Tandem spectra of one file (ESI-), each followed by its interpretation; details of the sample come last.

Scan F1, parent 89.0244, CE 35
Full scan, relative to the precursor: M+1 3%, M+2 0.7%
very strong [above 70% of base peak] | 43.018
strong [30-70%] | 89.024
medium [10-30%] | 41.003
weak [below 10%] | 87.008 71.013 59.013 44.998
The ion is C3H5O3-. Elutes at 484 s.
Annotated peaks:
- 89.024 precursor
- 43.018 C2H3O-
- 41.003 C2HO-

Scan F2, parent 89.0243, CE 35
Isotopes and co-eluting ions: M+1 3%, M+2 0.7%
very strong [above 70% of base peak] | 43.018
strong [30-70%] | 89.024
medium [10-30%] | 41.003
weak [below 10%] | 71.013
The ion is C3H5O3-. Elutes at 480 s.
Annotated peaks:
- 89.024 precursor
- 43.018 C2H3O-
- 41.003 C2HO-

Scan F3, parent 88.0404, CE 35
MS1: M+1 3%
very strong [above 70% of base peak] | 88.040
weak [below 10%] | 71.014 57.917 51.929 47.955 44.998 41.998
The ion is C3H6NO2-. Possibly formed in the source. Elutes at 477 s.
Annotated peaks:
- 88.040 precursor
- 71.014 C3H3O2-
- 44.998 CHO2-
- 41.998 CNO-

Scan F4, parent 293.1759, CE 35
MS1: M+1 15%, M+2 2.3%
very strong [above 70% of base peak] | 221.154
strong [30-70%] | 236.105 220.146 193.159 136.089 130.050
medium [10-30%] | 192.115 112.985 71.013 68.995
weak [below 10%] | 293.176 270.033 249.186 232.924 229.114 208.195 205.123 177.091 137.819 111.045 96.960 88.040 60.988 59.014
The ion is C17H25O4-. Class: Prenol lipids. Elutes at 479 s.
Annotated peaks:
- 293.176 precursor
- 249.186 C16H25O2-
- 236.105 C13H16O4-•
- 221.154 C14H21O2-
- 220.146 C14H20O2-•
- 205.123 C13H17O2-
- 193.159 C13H21O-
- 192.115 C12H16O2-•
- 177.091 C11H13O2-
- 136.089 C9H12O-•
- 111.045 C6H7O2-
- 71.013 C3H3O2-
- 59.014 C2H3O2-

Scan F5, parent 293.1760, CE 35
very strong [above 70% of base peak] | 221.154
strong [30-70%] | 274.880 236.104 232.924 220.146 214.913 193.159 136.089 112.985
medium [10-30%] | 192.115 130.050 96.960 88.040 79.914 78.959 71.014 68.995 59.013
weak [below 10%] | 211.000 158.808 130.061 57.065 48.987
Likely formula C17H26O4 ([M-H]-, ion C17H25O4-). Elutes at 486 s.
Annotated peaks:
- 236.104 C13H16O4-•
- 221.154 C14H21O2-
- 220.146 C14H20O2-•
- 193.159 C13H21O-
- 192.115 C12H16O2-•
- 136.089 C9H12O-•
- 71.014 C3H3O2-
- 59.013 C2H3O2-
Chance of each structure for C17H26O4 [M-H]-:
- 23% CC(C)(C)C1=CC(O)(CCC(=O)O)C=C(C(C)(C)C)C1=O
- 6% 2-(3,5-ditert-butyl-4-hydroxyphenoxy)propanoic acid, CC(Oc1cc(C(C)(C)C)c(O)c(C(C)(C)C)c1)C(=O)O
- 71% other

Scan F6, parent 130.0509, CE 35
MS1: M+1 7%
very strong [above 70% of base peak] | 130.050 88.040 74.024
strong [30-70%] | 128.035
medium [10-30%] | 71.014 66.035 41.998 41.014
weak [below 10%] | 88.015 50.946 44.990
The ion is C5H8NO3-. Class: Carboxylic acids and derivatives. Elutes at 486 s.
Annotated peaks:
- 130.050 precursor
- 88.040 C3H6NO2-
- 74.024 C2H4NO2-
- 71.014 C3H3O2-
- 66.035 C4H4N-
- 41.998 CNO-

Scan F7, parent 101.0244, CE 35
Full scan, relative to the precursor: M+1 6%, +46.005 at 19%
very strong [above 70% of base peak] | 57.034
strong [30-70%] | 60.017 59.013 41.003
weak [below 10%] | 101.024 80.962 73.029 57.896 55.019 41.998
The ion is C4H5O3-. Elutes at 483 s.
Annotated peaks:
- 101.024 precursor
- 59.013 C2H3O2-
- 57.034 C3H5O-
- 41.003 C2HO-

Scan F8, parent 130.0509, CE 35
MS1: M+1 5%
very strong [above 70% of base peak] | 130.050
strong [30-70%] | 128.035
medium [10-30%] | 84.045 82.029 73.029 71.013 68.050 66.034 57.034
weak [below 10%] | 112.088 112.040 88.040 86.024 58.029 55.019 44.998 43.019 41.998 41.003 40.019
[M-H]- of 4-hydroxyproline (C5H9NO3); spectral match. N1CC(O)CC1C(=O)O. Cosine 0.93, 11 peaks. Elutes at 476 s.
Annotated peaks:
- 130.050 precursor
- 112.040 C5H6NO2-
- 86.024 C3H4NO2-
- 84.045 C4H6NO-
- 82.029 C4H4NO-
- 73.029 C3H5O2-
- 71.013 C3H3O2-
- 68.050 C4H6N-
- 66.034 C4H4N-
- 57.034 C3H5O-
- 55.019 C3H3O-

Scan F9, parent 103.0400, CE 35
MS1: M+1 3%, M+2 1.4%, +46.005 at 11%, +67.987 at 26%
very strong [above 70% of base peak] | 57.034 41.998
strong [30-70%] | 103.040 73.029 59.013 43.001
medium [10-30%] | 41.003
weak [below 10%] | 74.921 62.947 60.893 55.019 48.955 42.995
The ion is C4H7O3-. Elutes at 483 s.
Annotated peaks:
- 103.040 precursor
- 73.029 C3H5O2-
- 59.013 C2H3O2-
- 57.034 C3H5O-
- 55.019 C3H3O-
- 41.003 C2HO-

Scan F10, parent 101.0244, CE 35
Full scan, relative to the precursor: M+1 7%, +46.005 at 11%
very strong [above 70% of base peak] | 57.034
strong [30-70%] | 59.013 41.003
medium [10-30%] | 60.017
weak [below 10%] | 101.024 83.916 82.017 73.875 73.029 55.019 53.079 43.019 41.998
The ion is C4H5O3-. Elutes at 476 s.
Annotated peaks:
- 101.024 precursor
- 73.029 C3H5O2-
- 59.013 C2H3O2-
- 57.034 C3H5O-
- 55.019 C3H3O-
- 41.003 C2HO-

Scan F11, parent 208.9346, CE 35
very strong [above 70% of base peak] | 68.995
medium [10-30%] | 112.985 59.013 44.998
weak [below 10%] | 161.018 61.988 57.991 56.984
Not annotated. Elutes at 485 s.

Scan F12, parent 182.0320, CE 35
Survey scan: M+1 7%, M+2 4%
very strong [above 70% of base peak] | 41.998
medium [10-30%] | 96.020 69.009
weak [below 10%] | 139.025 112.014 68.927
Likely formula C5H5N5O3 ([M-H]-, ion C5H4N5O3-). Elutes at 487 s.
Annotated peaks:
- 139.025 C4H3N4O2-
- 112.014 C3H2N3O2-
- 96.020 C3H2N3O-
- 69.009 C2HN2O-
- 41.998 CNO-
Chance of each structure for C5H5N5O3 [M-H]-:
- 23% Spiroiminodihydantoin, NC1=NC2(NC(=O)NC2=O)C(=O)N1
- 12% 5-amino-3,7-dihydropurine-2,6,8-trione, NC12NC(=O)N=C1NC(=O)NC2=O
- 5% 2-amino-4-hydroxy-1,9-dihydropurine-6,8-dione, NC1=NC2(O)NC(=O)N=C2C(=O)N1
- 60% other

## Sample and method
Sample origin: Homo sapiens
Acquired on: Thermo Orbitrap Fusion Lumos Tribrid
Clinical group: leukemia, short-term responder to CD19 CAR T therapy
Treatment: CD19 CAR T cell therapy
Method: HILIC negative
Material: bone marrow serum
Time: day 28 after CAR T infusion
Run details: outcome: Short term responders
Title: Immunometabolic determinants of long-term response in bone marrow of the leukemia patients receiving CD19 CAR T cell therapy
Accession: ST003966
